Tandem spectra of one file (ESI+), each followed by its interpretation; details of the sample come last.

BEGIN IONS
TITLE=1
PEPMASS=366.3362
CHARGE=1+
55.055 45 C4H7+
64.086 16
67.055 100 C5H7+
79.054 41 C6H7+
81.070 37 C6H9+
91.054 17 C7H7+
322.826 20
366.336 47 C23H44NO2+ precursor
END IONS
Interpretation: Composition C23H44NO2+; not identified further. Estimated probability 0.99. RT 1745 s. CE 53.

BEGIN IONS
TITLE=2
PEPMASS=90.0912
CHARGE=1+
56.020 9
70.066 14
72.081 100 C4H10N+ loss of H2O
90.092 42 C4H12NO+ precursor
END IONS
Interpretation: Ion C4H12NO+, likely [M+H]+ of C4H11NO; structure open. Estimated probability 0.90. RT 1749 s. CE 53.
Possible structures for C4H11NO [M+H]+ (probability): Dimethylethanolamine, CN(C)CCO (0.41); 2-(ethylamino)ethanol, CCNCCO (0.11); propan-2-yloxymethanamine, CC(C)OCN (0.04); something else (0.44)

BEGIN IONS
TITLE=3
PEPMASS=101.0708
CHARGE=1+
54.996 2
58.029 7 C2H4NO+ loss of C2H5N
59.032 5
60.045 100 C2H6NO+ loss of C2H3N
61.040 3
91.951 3
END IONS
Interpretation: Composition C4H9N2O+; not identified further. Estimated probability 1.00. RT 1755 s. CE 53.

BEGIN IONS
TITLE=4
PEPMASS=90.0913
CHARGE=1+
52.050 9
55.913 9
72.081 100 C4H10N+ loss of H2O
90.092 52 C4H12NO+ precursor
END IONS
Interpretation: Ion C4H12NO+, likely [M+H]+ of C4H11NO; structure open. Estimated probability 0.93. RT 1772 s. CE 53.
Possible structures for C4H11NO [M+H]+ (probability): Dimethylethanolamine, CN(C)CCO (0.41); 2-(ethylamino)ethanol, CCNCCO (0.12); 1-amino-2-methylpropan-1-ol, CC(C)C(N)O (0.05); something else (0.42)

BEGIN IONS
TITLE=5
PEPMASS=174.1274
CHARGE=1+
61.008 58
68.049 57 C4H6N+
69.077 46
174.127 100 C12H16N+ precursor
END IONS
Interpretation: Composition C12H16N+; not identified further. Estimated probability 0.94. RT 1790 s. CE 53.

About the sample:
Source: Rattus norvegicus
Acquired on: Thermo Q Exactive Orbitrap
Preparation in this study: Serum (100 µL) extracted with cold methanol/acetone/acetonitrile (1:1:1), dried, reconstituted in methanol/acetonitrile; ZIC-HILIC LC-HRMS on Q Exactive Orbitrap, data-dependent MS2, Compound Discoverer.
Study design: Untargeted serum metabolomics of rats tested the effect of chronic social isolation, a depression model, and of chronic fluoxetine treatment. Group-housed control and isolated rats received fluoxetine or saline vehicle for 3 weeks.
Treatment: vehicle (saline)
Health: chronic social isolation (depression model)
Time: 3 weeks treatment
Material: serum
Data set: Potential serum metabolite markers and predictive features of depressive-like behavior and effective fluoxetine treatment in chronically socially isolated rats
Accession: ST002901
